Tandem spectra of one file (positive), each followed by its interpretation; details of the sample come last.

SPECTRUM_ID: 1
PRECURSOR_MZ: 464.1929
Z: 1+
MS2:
288.1613  100 (C17H22NO3+ (C6H8O6 lost))
203.0721  67 (C12H11O3+)
289.1648  20
137.0608  12 (C8H9O2+)
204.0754  9
464.1933  5 (precursor)
END
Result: Ion C23H30NO9+, likely [M+H]+ of C23H29NO9; structure open. Likely class: Organooxygen compounds. Confidence 0.97. It comes off at 240 s.
Candidates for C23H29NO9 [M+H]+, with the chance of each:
  COc1cc(C=CC=CC(=O)N2CCCCC2)ccc1OC1OC(C(=O)O)C(O)C(O)C1O (in silico): 0.21
  COc1ccc(C=CC=CC(=O)N2CCCCC2)cc1OC1OC(C(=O)O)C(O)C(O)C1O (in silico): 0.03
  something else: 0.76

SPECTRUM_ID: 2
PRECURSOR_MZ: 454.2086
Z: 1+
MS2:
278.1769  100 (C16H24NO3+ (C6H8O6 lost))
279.1832  23
86.0969  12 (C5H12N+)
151.0765  5 (C9H11O2+)
END
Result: Ion C22H32NO9+, likely [M+H]+ of C22H31NO9; structure open. Likely class: Organooxygen compounds. Confidence 0.99. It comes off at 233 s.
Candidates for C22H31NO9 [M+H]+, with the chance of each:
  O=C(O)C1OC(Oc2cc(CCCCC(=O)N3CCCCC3)ccc2O)C(O)C(O)C1O (in silico): 0.12
  O=C(O)C1OC(Oc2ccc(CCCCC(=O)N3CCCCC3)cc2O)C(O)C(O)C1O (in silico): 0.10
  something else: 0.78

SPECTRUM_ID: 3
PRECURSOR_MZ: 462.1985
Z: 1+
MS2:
209.1190  100 (C12H17O3+)
251.1298  50 (C14H19O4+)
210.1223  15
252.1327  9
END
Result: Ion C20H32NO11+, likely [M+NH4]+ of C20H28O11; structure open. Confidence 0.99. It comes off at 282 s.

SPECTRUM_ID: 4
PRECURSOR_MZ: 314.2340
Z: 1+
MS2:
85.0290  100 (C4H5O2+)
144.1030  16 (C7H14NO2+ (C10H18O2 lost))
314.2354  13 (precursor)
312.2179  9
109.1024  8 (C8H13+)
255.1610  8 (C14H23O4+ (C3H9N lost))
253.1464  7
149.0613  6 (C9H9O2+ (C8H23NO2 lost))
151.1130  6 (C10H15O+ (C7H17NO3 lost))
153.1292  6 (C10H17O+ (C7H15NO3 lost))
81.0704  6 (C6H9+)
86.0327  6
135.1187  5 (C10H15+ (C7H17NO4 lost))
END
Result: Fragments are those of a acylcarnitine. Mass fits CAR 10:1, C17H31NO4, as [M+H]+. It comes off at 264 s.

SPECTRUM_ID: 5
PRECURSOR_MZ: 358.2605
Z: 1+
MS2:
85.0286  100 (C4H5O2+)
358.2608  91 (precursor)
137.1339  29 (C10H17+)
95.0864  26 (C7H11+)
161.1341  20 (C12H17+ (C7H19NO5 lost))
144.1033  16 (C7H14NO2+)
135.1190  12 (C10H15+)
281.1784  12 (C16H25O4+ (C3H11NO lost))
145.1006  11
109.1013  11 (C8H13+)
119.0862  8 (C9H11+)
179.1449  8 (C12H19O+ (C7H17NO4 lost))
276.1165  7
189.0556  7
163.0793  6
105.0701  6 (C8H9+)
121.1010  6 (C9H13+)
93.0708  6 (C7H9+)
END
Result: Fragments are those of a acylcarnitine. Mass fits CAR 12:1;O, C19H35NO5, as [M+H]+. It comes off at 249 s.

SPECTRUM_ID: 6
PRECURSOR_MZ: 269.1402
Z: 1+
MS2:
209.1189  100 (C12H17O3+ (C2H4O2 lost))
153.0560  24 (C8H9O3+ (C6H12O2 lost))
139.0407  13 (C7H7O3+ (C7H14O2 lost))
210.1225  11
135.0444  8 (C8H7O2+ (C6H14O3 lost))
END
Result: The ion is C14H21O5+. Confidence 0.99. It comes off at 284 s.

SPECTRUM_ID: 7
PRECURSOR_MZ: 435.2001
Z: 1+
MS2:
199.0226  100 (C6H8NaO6+)
259.1691  57 (C15H24NaO2+ (C6H8O6 lost))
203.1821  16 (C15H23+)
277.1764  16
435.1996  14 (precursor)
181.0121  13 (C6H6NaO5+)
217.0340  12 (C6H10NaO7+)
145.1021  11 (C11H13+)
261.1493  10
161.1350  9
201.1681  8
260.1715  7
159.1198  7
135.1180  7 (C10H15+)
107.0857  6 (C8H11+)
147.1166  6
95.0870  6 (C7H11+)
204.1828  5
END
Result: Ion C21H32NaO8+, likely [M+Na]+ of C21H32O8; structure open. Confidence 0.90. It comes off at 256 s.

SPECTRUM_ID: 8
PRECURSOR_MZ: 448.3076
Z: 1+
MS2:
309.2595  100 (C23H33+ (C3H9NO5 lost))
355.2646  48 (C24H35O2+ (C2H7NO3 lost))
145.1028  35 (C11H13+)
337.2541  27 (C24H33O+ (C2H9NO4 lost))
310.2617  24
149.1343  17 (C11H17+)
356.2675  13
215.1811  12 (C16H23+)
201.1660  12 (C15H21+)
199.1490  11 (C15H19+)
319.2436  9 (C24H31+ (C2H11NO5 lost))
147.1176  9 (C11H15+)
213.1653  9 (C16H21+)
245.1559  8 (C16H21O2+)
448.3073  7 (precursor)
373.2739  7 (C24H37O3+ (C2H5NO2 lost))
227.1809  7 (C17H23+)
159.1175  6 (C12H15+)
END
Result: The ion is C26H42NO5+. Confidence 1.00. It comes off at 302 s.

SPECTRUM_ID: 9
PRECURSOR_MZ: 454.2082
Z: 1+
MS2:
278.1768  100 (C16H24NO3+ (C6H8O6 lost))
279.1830  17
86.0969  14 (C5H12N+)
151.0769  10 (C9H11O2+)
END
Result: Ion C22H32NO9+, likely [M+H]+ of C22H31NO9; structure open. Confidence 0.98. It comes off at 235 s.
Candidates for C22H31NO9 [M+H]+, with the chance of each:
  O=C(O)C1OC(Oc2cc(CCCCC(=O)N3CCCCC3)ccc2O)C(O)C(O)C1O (in silico): 0.12
  O=C(O)C1OC(Oc2ccc(CCCCC(=O)N3CCCCC3)cc2O)C(O)C(O)C1O (in silico): 0.10
  something else: 0.78

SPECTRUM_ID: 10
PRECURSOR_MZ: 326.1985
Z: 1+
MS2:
183.1035  100 (C10H15O3+ (C7H13NO2 lost))
165.0926  76 (C10H13O2+ (C7H15NO3 lost))
85.0289  47 (C4H5O2+)
267.1245  17 (C14H19O5+ (C3H9N lost))
326.1981  13 (precursor)
184.1068  9
166.0955  8
144.1033  7 (C7H14NO2+ (C10H14O3 lost))
END
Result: Level 3: CAR 10:3;O | C17H27NO5 | [M+H]+. The places of the oxygens and of any double bond are not determined. It comes off at 253 s.

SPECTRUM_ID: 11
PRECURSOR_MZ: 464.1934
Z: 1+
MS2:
203.0720  100 (C12H11O3+)
288.1609  94 (C17H22NO3+ (C6H8O6 lost))
289.1642  18
204.0751  15
137.0612  15 (C8H9O2+)
287.1267  10
464.1942  6 (precursor)
152.1078  5 (C9H14NO+)
175.0779  4 (C11H11O2+)
END
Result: Ion C23H30NO9+, likely [M+H]+ of C23H29NO9; structure open. Likely class: Organooxygen compounds. Confidence 0.96. It comes off at 234 s.
Candidates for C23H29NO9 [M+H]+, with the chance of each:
  COc1cc(C=CC=CC(=O)N2CCCCC2)ccc1OC1OC(C(=O)O)C(O)C(O)C1O (in silico): 0.21
  COc1ccc(C=CC=CC(=O)N2CCCCC2)cc1OC1OC(C(=O)O)C(O)C(O)C1O (in silico): 0.03
  something else: 0.76

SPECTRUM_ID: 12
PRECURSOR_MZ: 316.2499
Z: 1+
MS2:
85.0288  100 (C4H5O2+)
149.0613  55 (C9H9O2+ (C8H25NO2 lost))
316.2491  46 (precursor)
105.0330  25
250.9414  21
257.1761  21 (C14H25O4+ (C3H9N lost))
144.1024  16 (C7H14NO2+ (C10H20O2 lost))
232.9276  11
98.9756  10
153.1289  9 (C10H17O+ (C7H17NO3 lost))
119.0854  8 (C9H11+ (C8H23NO4 lost))
158.9311  8
95.0855  8 (C7H11+)
137.1315  8
214.9166  8
177.0314  7
161.1335  6 (C12H17+ (C5H17NO4 lost))
204.9387  6
END
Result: [M+H]+ of CAR 10:0, C17H33NO4 (rule-based lipid annotation). Branching and the place of the chain on the backbone are not determined. It comes off at 281 s.

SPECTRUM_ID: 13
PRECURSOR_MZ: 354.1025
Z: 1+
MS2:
189.0564  100 (C11H9O3+ (C5H11NO3S lost))
274.1453  84 (C16H20NO3+ (SO3 lost))
161.0605  21 (C10H9O2+ (C6H11NO4S lost))
123.0451  14 (C7H7O2+)
190.0610  13
152.1080  11 (C9H14NO+)
171.0437  11
147.0452  10 (C9H7O2+)
275.1487  9
352.2234  6
143.0504  6 (C10H7O+)
354.1024  6 (precursor)
133.1022  5 (C10H13+)
115.0541  5 (C9H7+)
133.0663  5 (C9H9O+)
112.0784  5
162.0681  5
137.0857  4
END
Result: Ion C16H20NO6S+, likely [M+H]+ of C16H19NO6S; structure open. Confidence 0.99. It comes off at 243 s.
Candidates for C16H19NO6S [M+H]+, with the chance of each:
  O=C(C=CC=Cc1ccc(O)c(OS(=O)(=O)O)c1)N1CCCCC1 (in silico): 0.08
  O=C(C=CC=Cc1ccc(OS(=O)(=O)O)c(O)c1)N1CCCCC1 (in silico): 0.07
  something else: 0.85

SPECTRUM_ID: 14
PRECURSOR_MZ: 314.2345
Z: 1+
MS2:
85.0288  100 (C4H5O2+)
314.2334  25 (precursor)
153.1292  15 (C10H17O+ (C7H15NO3 lost))
144.1033  15 (C7H14NO2+ (C10H18O2 lost))
109.1020  14 (C8H13+)
255.1600  11 (C14H23O4+ (C3H9N lost))
149.0607  7 (C9H9O2+ (C8H23NO2 lost))
135.1180  6 (C10H15+ (C7H17NO4 lost))
86.0325  4
253.1438  4
81.0709  4 (C6H9+)
312.2180  4
151.1132  4 (C10H15O+ (C7H17NO3 lost))
END
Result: acylcarnitine; CAR 10:1; C17H31NO4; [M+H]+. The chain is known only by its carbons and double bonds. It comes off at 263 s.

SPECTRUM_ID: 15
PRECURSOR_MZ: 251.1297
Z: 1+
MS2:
209.1191  100 (C12H17O3+ (C2H2O lost))
153.0562  56 (C8H9O3+ (C6H10O lost))
139.0405  35 (C7H7O3+ (C7H12O lost))
135.0457  26 (C8H7O2+ (C6H12O2 lost))
210.1220  9
121.0292  5 (C7H5O2+ (C7H14O2 lost))
END
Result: The ion is C14H19O4+. Confidence 1.00. It comes off at 284 s.

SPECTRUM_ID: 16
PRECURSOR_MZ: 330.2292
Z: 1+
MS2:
109.1018  100 (C8H13+)
330.2292  40 (precursor)
127.1129  30 (C8H15O+)
144.1030  10 (C7H14NO2+ (C10H18O3 lost))
110.1051  9
149.0607  8 (C9H9O2+ (C8H23NO3 lost))
67.0545  7 (C5H7+)
85.0284  6 (C4H5O2+)
171.1178  5 (C13H15+ (C4H17NO5 lost))
105.0709  5 (C8H9+)
98.9758  5
271.1566  5 (C14H23O5+ (C3H9N lost))
133.1040  4
83.0859  4 (C6H11+)
END
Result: The ion is C17H32NO5+. Confidence 0.91. It comes off at 233 s.

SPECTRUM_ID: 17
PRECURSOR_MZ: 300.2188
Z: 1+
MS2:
85.0289  100 (C4H5O2+)
300.2187  22 (precursor)
139.1129  18 (C9H15O+ (C7H15NO3 lost))
241.1451  15 (C13H21O4+ (C3H9N lost))
144.1029  14 (C7H14NO2+ (C9H16O2 lost))
111.1180  9 (C8H15+ (C8H15NO4 lost))
171.0667  6 (C8H11O4+ (C8H19N lost))
END
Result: Level 3: CAR 9:1 | C16H29NO4 | [M+H]+. The chain is known only by its carbons and double bonds. It comes off at 238 s.

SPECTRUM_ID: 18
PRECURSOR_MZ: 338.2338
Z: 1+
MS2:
85.0289  100 (C4H5O2+)
338.2336  68 (precursor)
159.1184  37 (C12H15+ (C7H17NO4 lost))
279.1600  37 (C16H23O4+ (C3H9N lost))
149.1343  31 (C11H17+ (C8H15NO4 lost))
135.1174  23 (C10H15+)
177.1291  17 (C12H17O+ (C7H15NO3 lost))
144.1022  16 (C7H14NO2+ (C12H18O2 lost))
107.0859  15 (C8H11+)
157.0509  13 (C7H9O4+ (C12H23N lost))
93.0703  12 (C7H9+)
79.0546  9 (C6H7+)
195.1393  7 (C12H19O2+ (C7H13NO2 lost))
81.0704  6 (C6H9+)
258.9634  5
105.0705  5 (C8H9+)
160.1207  5
91.0552  4 (C7H7+)
END
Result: Level 3: CAR 12:3 | C19H31NO4 | [M+H]+. It comes off at 271 s.

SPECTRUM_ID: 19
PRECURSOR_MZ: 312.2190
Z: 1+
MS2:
85.0289  100 (C4H5O2+)
149.0610  15 (C9H9O2+ (C8H21NO2 lost))
144.1035  14 (C7H14NO2+ (C10H16O2 lost))
312.2188  13 (precursor)
130.0518  12 (C5H8NO3+ (C12H22O lost))
253.1449  9 (C14H21O4+ (C3H9N lost))
255.1621  9 (C14H23O4+ (C3H7N lost))
99.0450  8 (C5H7O2+)
123.1186  7 (C9H15+ (C8H15NO4 lost))
105.0354  7 (C7H5O+)
107.0867  7 (C8H11+)
81.0699  6 (C6H9+)
153.1297  6 (C10H17O+ (C7H13NO3 lost))
98.9767  5
END
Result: [M+H]+ of CAR 10:2, C17H29NO4 (rule-based lipid annotation). It comes off at 267 s.

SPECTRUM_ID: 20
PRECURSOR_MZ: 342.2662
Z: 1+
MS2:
85.0291  100 (C4H5O2+)
342.2661  50 (precursor)
283.1906  26 (C16H27O4+ (C3H9N lost))
144.1040  26 (C7H14NO2+ (C12H22O2 lost))
163.1504  12 (C12H19+ (C7H17NO4 lost))
181.1622  8
121.1048  7
157.0482  7
163.0781  6
250.9364  5
97.0651  5 (C6H9O+)
86.0314  4
END
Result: [M+H]+ of CAR 12:1, C19H35NO4 (rule-based lipid annotation). The chain is known only by its carbons and double bonds. It comes off at 314 s.

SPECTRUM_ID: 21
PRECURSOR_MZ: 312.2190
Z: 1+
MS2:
85.0294  100 (C4H5O2+)
312.2196  25 (precursor)
149.0616  15 (C9H9O2+ (C8H21NO2 lost))
253.1474  10
133.1017  9 (C10H13+ (C7H17NO4 lost))
144.1022  9 (C7H14NO2+ (C10H16O2 lost))
105.0350  9 (C7H5O+)
151.1149  8
109.1030  6 (C8H13+)
157.0530  5
123.1174  5 (C9H15+ (C8H15NO4 lost))
255.1615  5 (C14H23O4+ (C3H7N lost))
95.0882  4
157.1039  4
END
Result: acylcarnitine; CAR 10:2; C17H29NO4; [M+H]+. The chain is known only by its carbons and double bonds. It comes off at 257 s.

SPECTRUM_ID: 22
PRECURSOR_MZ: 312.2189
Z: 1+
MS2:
85.0291  100 (C4H5O2+)
109.1021  25 (C8H13+)
312.2184  20 (precursor)
253.1459  16 (C14H21O4+ (C3H9N lost))
144.1029  15 (C7H14NO2+ (C10H16O2 lost))
149.0616  9 (C9H9O2+ (C8H21NO2 lost))
151.1139  9 (C10H15O+ (C7H15NO3 lost))
123.1173  8 (C9H15+ (C8H15NO4 lost))
81.0694  6 (C6H9+)
169.1229  6 (C10H17O2+ (C7H13NO2 lost))
133.1032  5 (C10H13+ (C7H17NO4 lost))
END
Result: acylcarnitine; CAR 10:2; C17H29NO4; [M+H]+. Double-bond position and branching are not determined. It comes off at 255 s.

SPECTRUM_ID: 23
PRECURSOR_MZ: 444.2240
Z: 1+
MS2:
187.1496  100 (C14H19+)
145.1022  44 (C11H13+)
159.1187  37 (C12H15+)
131.0865  24 (C10H11+)
233.1580  17
188.1529  17
107.0862  15 (C8H11+)
149.0602  15 (C9H9O2+)
147.1180  15 (C11H15+)
133.1013  12 (C10H13+)
119.0867  12 (C9H11+)
191.1129  11
177.0944  10
215.1455  9 (C15H19O+)
105.0719  9
223.0658  9
93.0707  8 (C7H9+)
241.0748  8
END
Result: Ion C21H34NO9+, likely [M+NH4]+ of C21H30O9; structure open. Confidence 0.96. It comes off at 241 s.

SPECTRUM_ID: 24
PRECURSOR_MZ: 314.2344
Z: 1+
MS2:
85.0291  100 (C4H5O2+)
314.2351  22 (precursor)
255.1611  21 (C14H23O4+ (C3H9N lost))
157.0510  18 (C7H9O4+ (C10H23N lost))
144.1036  12 (C7H14NO2+ (C10H18O2 lost))
153.1291  8 (C10H17O+ (C7H15NO3 lost))
171.1402  5 (C10H19O2+ (C7H13NO2 lost))
86.0328  4
END
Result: CAR 10:1, C17H31NO4, [M+H]+; acylcarnitine by its class-specific fragments. It comes off at 269 s.

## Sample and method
Sample origin: Homo sapiens
Instrument: impact
Method: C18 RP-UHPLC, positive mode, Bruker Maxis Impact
Material: Urine
Clinical group: type 1 diabetes
Project: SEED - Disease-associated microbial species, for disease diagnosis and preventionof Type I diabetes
